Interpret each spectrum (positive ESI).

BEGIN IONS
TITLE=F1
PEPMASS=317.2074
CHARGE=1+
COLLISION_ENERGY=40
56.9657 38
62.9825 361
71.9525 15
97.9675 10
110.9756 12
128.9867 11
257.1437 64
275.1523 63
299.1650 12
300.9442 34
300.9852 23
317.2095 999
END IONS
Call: Not annotated. RT = 511 s

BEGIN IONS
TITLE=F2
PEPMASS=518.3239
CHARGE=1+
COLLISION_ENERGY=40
60.0815 118 C3H10N+
67.0549 23
71.0736 47
79.0548 12
81.0706 14
86.0970 379 C5H12N+
93.0705 16
95.0861 10
98.9848 20
104.1073 829 C5H14NO+
125.0000 268 C2H6O4P+
184.0357 11
184.0735 999 C5H15NO4P+
300.9486 20
500.3140 78 C26H47NO6P+
518.3218 395 precursor
END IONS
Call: Fragments are those of a lysophosphatidylcholine. Mass fits LPC 18:3, C26H48NO7P, as [M+H]+. Double-bond position and branching are not determined. RT = 526 s

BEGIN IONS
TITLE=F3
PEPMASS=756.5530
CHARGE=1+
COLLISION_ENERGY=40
60.0815 35
71.0735 18
86.0969 228 C5H12N+
98.9843 17
104.1070 18
125.0000 182 C2H6O4P+
184.0734 999 C5H15NO4P+
185.0764 14
300.9603 22
END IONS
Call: Level 3: PC 34:3 | C42H78NO8P | [M+H]+. Sum composition; the individual chains are not resolved. RT = 531 s

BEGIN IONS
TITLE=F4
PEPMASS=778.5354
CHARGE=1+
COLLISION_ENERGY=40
55.0549 62 C4H7+
56.0503 45 C3H6N+
57.0706 120 C4H9+
67.0549 156 C5H7+
69.0706 48 C5H9+
71.0737 110
71.0862 82 C5H11+
79.0548 125 C6H7+
81.0704 144 C6H9+
83.0860 44 C6H11+
85.1017 43 C6H13+
86.0970 699 C5H12N+
91.0547 57 C7H7+
93.0703 130 C7H9+
95.0860 154 C7H11+
97.1014 28
107.0854 50 C8H11+
109.1014 43 C8H13+
121.1015 50 C9H13+
123.1164 28
124.9994 70
133.1011 22
146.9818 999 C2H5NaO4P+
147.1163 24
148.0863 24
163.0155 27
184.0739 128
300.9650 121
463.2218 39
573.4878 104
595.4689 621
596.4756 31
698.5652 27
719.4622 612 C39H69NaO8P+
720.4686 63
778.5355 562 precursor
END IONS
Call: Likely formula C42H78NO8P ([M+Na]+, ion C42H78NNaO8P+). Class: Glycerophospholipids. (p = 0.93). RT = 532 s

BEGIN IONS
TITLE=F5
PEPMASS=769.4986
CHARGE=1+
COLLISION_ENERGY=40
55.0547 16
57.0707 37
67.0549 50 C5H7+
69.0704 21
71.0859 24
79.0545 19
81.0704 69 C6H9+
83.0858 20
85.1013 14
91.0543 10
93.0701 19
95.0861 56 C7H11+
109.1015 28
119.0850 10
123.1168 14
146.9812 14
176.9929 22
195.0031 999 C3H9NaO6P+
196.0064 10
300.9696 33
575.5031 58
597.4842 79
769.4943 107 precursor
END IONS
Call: Likely formula C40H75O10P ([M+Na]+, ion C40H75NaO10P+). Class: Glycerophospholipids. (p = 0.97). RT = 535 s

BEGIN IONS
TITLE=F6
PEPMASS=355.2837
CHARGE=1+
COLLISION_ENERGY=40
55.0550 274
57.0707 129
67.0549 604
69.0706 345
73.0475 167
79.0548 190 C6H7+
81.0704 898 C6H9+
83.0862 246 C6H11+
91.0536 114 C7H7+
93.0704 283 C7H9+
95.0860 902 C7H11+
97.0651 86 C6H9O+
97.1018 231 C7H13+
105.0702 142 C8H9+
107.0859 222 C8H11+
109.1014 523 C8H13+
111.1170 95 C8H15+
119.0861 128 C9H11+
121.1014 297 C9H13+
123.1170 270 C9H15+
133.1011 196 C10H13+
135.1171 208 C10H15+
137.1326 105 C10H17+
147.1168 153 C11H15+
149.1325 158 C11H17+
161.1325 180 C12H17+
163.1482 164 C12H19+
165.1641 97 C12H21+
175.1487 165 C13H19+
245.2264 768 C18H29+
263.2369 999 C18H31O+
264.2411 107
285.0105 101
300.9781 102
337.2736 482 C21H37O3+
355.2826 694 precursor
END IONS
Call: Tentative: MG 18:2 (C21H38O4, [M+H]+). Double-bond position and branching are not determined. Compound class: monoacylglycerol. RT = 541 s

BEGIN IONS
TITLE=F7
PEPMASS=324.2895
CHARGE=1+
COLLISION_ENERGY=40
55.0550 57 C4H7+
57.0707 17
62.0607 999 C2H8NO+
63.0641 13
67.0549 121 C5H7+
69.0706 56 C5H9+
79.0548 39
81.0704 144 C6H9+
83.0861 33
91.0547 18
93.0704 31
95.0860 128 C7H11+
97.0653 12
97.1015 21
105.0703 18
107.0857 31
109.1015 50 C8H13+
119.0856 13
121.1012 18
123.1168 29
133.1009 17
135.1171 11
137.1333 12
147.1171 14
161.1332 14
245.2263 30
263.2372 20
300.9513 22
306.2789 45 C20H36NO+
307.2622 53
324.2897 516 precursor
END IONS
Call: Lipid NAE 18:2 (C20H37NO2, [M+H]+); chains and positions are not fixed. (p = 0.99). RT = 550 s

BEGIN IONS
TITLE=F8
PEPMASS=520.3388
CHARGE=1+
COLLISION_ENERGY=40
60.0815 124 C3H10N+
67.0550 22
69.0705 12
71.0738 46
81.0704 20
86.0970 403 C5H12N+
95.0859 17
98.9844 28
104.1074 816 C5H14NO+
125.0000 315 C2H6O4P+
184.0735 999 C5H15NO4P+
258.1106 12
300.9628 38
502.3301 88 C26H49NO6P+
520.3400 447 precursor
END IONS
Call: lysophosphatidylcholine; LPC 18:2; C26H50NO7P; [M+H]+. Double-bond position and branching are not determined. RT = 555 s

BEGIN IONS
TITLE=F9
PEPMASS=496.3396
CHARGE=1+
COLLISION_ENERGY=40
60.0815 32
71.0736 13
86.0970 182 C5H12N+
98.9847 14
104.1074 24
125.0000 157 C2H6O4P+
184.0733 999 C5H15NO4P+
185.0772 16
496.3399 52 precursor
END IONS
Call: lysophosphatidylcholine; LPC 16:0; C24H50NO7P; [M+H]+. Branching and the place of the chain on the backbone are not determined. RT = 561 s

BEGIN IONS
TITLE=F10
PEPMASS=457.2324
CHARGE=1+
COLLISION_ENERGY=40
55.0550 27 C4H7+
57.0341 9 C3H5O+
57.0705 8 C4H9+
67.0549 53 C5H7+
69.0706 25 C5H9+
79.0548 18 C6H7+
81.0704 64 C6H9+
83.0862 16 C6H11+
91.0544 9 C7H7+
93.0704 16 C7H9+
95.0860 45 C7H11+
97.1015 9 C7H13+
105.0699 7 C8H9+
107.0854 11 C8H11+
109.1015 18 C8H13+
119.0855 6 C9H11+
120.9663 75
121.1011 11 C9H13+
123.1165 8 C9H15+
133.1009 6 C10H13+
135.1166 7 C10H15+
161.1322 6 C12H17+
176.9920 15 C3H7NaO5P+
195.0033 67 C3H9NaO6P+
218.1167 14
299.1896 6
300.9609 6
317.7397 34
318.2428 9
336.2204 6
337.2735 79 C19H38NaO3+
338.2777 8
359.2561 23 C21H36NaO3+
377.2658 18 C21H38NaO4+
439.2212 43 C21H37NaO6P+
457.2319 999 precursor
END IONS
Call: Lipid LPA 18:2 (C21H39O7P, [M+Na]+); chains and positions are not fixed. (p = 0.91). RT = 564 s

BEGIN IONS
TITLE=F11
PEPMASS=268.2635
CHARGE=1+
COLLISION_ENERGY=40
55.0550 176 C4H7+
57.0707 170 C4H9+
67.0550 55 C5H7+
69.0706 293 C5H9+
71.0862 112 C5H11+
72.0814 29 C4H10N+
79.0549 38 C6H7+
81.0705 108 C6H9+
83.0862 256 C6H11+
85.1019 37 C6H13+
86.0605 50 C4H8NO+
93.0704 58 C7H9+
95.0861 121 C7H11+
97.0654 74 C6H9O+
97.1017 206 C7H13+
100.0763 86 C5H10NO+
107.0859 63 C8H11+
109.1016 64 C8H13+
111.0808 65 C7H11O+
111.1172 74 C8H15+
114.0918 76 C6H12NO+
121.1014 83 C9H13+
123.1173 41 C9H15+
125.0964 40 C8H13O+
128.1073 56 C7H14NO+
135.1170 98 C10H15+
137.1327 34 C10H17+
139.1120 31 C9H15O+
149.1324 76
163.1481 44
177.1640 38
216.0748 26
216.7926 31
233.2267 203 C17H29+
251.2372 195 C17H31O+
268.2637 999 precursor
END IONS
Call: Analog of FA 18:1 amide; mass difference -14.0157, -CH2. That gives C17H33NO ([M+H]+). Likely change: one CH2 fewer (demethylated form or lower homolog). RT = 565 s

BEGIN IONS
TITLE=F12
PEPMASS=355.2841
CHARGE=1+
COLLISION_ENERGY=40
55.0550 308
57.0707 152
67.0548 617
69.0705 438
79.0547 192 C6H7+
81.0704 862 C6H9+
83.0859 280 C6H11+
91.0544 181 C7H7+
93.0702 260 C7H9+
95.0859 832 C7H11+
97.0650 111 C6H9O+
97.1015 240 C7H13+
105.0702 163 C8H9+
107.0859 231 C8H11+
109.1013 523 C8H13+
119.0856 172 C9H11+
121.1013 376 C9H13+
123.1169 342 C9H15+
133.1010 223 C10H13+
135.1169 210 C10H15+
137.1316 122
147.1169 167 C11H15+
149.1325 181 C11H17+
151.1482 103 C11H19+
161.1322 212 C12H17+
163.1482 199 C12H19+
165.1635 106 C12H21+
175.1480 158 C13H19+
189.1636 108 C14H21+
214.9360 139
215.1957 148
215.2307 106
245.2264 806 C18H29+
263.2366 999 C18H31O+
337.2735 557 C21H37O3+
355.2831 541 precursor
END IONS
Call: Level 3: C21H38O4 | [M+H]+ | MG 18:2 or isomer. The chain is known only by its carbons and double bonds. Compound class: monoacylglycerol. RT = 570 s

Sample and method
Sample origin: Triticum aestivum
Mass spectrometer: Thermo Q Exactive HF-X Orbitrap
Run details: strain: Zhoumai 22; material: grain; extract: 80% methanol; method: positive polarity, C18; chromatography: Reversed phase; Thermo Hypersil GOLD C18 (100 x 2.1mm, 1.9um); cultivar: ZM22
Title: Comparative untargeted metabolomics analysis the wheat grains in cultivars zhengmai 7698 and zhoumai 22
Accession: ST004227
